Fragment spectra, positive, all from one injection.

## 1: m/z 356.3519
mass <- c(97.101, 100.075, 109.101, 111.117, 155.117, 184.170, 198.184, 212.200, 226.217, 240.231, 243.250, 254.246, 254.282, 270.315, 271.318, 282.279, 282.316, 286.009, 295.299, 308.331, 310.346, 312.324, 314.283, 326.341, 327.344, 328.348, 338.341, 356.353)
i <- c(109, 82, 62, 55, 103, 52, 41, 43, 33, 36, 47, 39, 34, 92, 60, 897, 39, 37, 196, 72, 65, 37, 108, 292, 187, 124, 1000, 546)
ann <- c("C7H13+", "C5H10NO+", "C8H13+", "C8H15+", NA, "C11H22NO+ (loss of C11H24O)", "C12H24NO+ (loss of C10H22O)", "C13H26NO+ (loss of C9H20O)", NA, NA, NA, NA, NA, "C18H40N+ (loss of C4H6O2)", NA, "C18H36NO+ (loss of C4H10O)", NA, NA, "C20H39O+ (loss of C2H7NO)", "C21H42N+ (loss of CH4O2)", "C21H44N+ (loss of CH2O2)", NA, NA, "C21H44NO+ (loss of CH2O)", NA, NA, "C22H44NO+ (loss of H2O)", "C22H46NO2+ precursor")
Annotation: Ion C22H46NO2+, likely [M+H]+ of C22H45NO2; structure open. Estimated probability 0.95. Elutes at 34.1 min.
Possible structures for C22H45NO2 [M+H]+ (probability): Arachidoyl Ethanolamide, CCCCCCCCCCCCCCCCCCCC(=O)NCCO 8%; 1-[1-hydroxyethyl-[(Z)-octadec-9-enyl]amino]ethanol, CCCCCCCCC=CCCCCCCCCN(C(C)O)C(C)O 4%; none of these 88%

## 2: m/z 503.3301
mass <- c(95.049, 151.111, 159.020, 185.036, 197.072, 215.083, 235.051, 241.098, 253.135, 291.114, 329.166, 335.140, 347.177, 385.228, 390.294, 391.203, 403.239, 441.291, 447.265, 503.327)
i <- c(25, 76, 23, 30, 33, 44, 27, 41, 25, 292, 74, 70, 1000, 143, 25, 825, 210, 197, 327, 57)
ann <- c(NA, "C10H15O+", NA, NA, NA, "C10H16O3P+", NA, "C12H18O3P+", NA, "C16H20O3P+", NA, "C18H24O4P+ (loss of C12H24)", "C20H28O3P+ (loss of C10H20O)", NA, NA, "C22H32O4P+ (loss of C8H16)", "C24H36O3P+ (loss of C6H12O)", NA, "C26H40O4P+ (loss of C4H8)", "C30H48O4P+ precursor")
Annotation: Ion C30H48O4P+, likely [M+H]+ of C30H47O4P; structure open. Estimated probability 0.96. Elutes at 34.7 min.
Possible structures for C30H47O4P [M+H]+ (probability): bis(2,4-ditert-butylphenyl) 2-hydroxyethyl phosphite, CC(C)(C)c1ccc(OP(OCCO)Oc2ccc(C(C)(C)C)cc2C(C)(C)C)c(C(C)(C)C)c1 42%; none of these 58%

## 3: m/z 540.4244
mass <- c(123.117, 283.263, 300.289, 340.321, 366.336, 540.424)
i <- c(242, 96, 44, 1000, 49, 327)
ann <- c("C9H15+", "C18H35O2+", "C18H38NO2+", "C21H42NO2+", "C23H44NO2+ (loss of C8H14O4)", "C31H58NO6+ precursor")
Annotation: Ion C31H58NO6+, likely [M+H]+ of C31H57NO6; structure open. Class: Fatty Acyls. Estimated probability 0.92. Elutes at 35.0 min.
Possible structures for C31H57NO6 [M+H]+ (probability): CCCCCCCCCCCCCCCC(=O)OCCN1C(C)(C)CC(OC(=O)CCC(=O)O)CC1(C)C (in silico) 22%; none of these 78%

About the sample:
Source: Homo sapiens
MS platform: LTQ Orbitrap Velos
Method: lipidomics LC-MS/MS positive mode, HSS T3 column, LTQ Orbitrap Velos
Time: 12 h
Material: primary human airway epithelial cells
Treatment: mock infection
Data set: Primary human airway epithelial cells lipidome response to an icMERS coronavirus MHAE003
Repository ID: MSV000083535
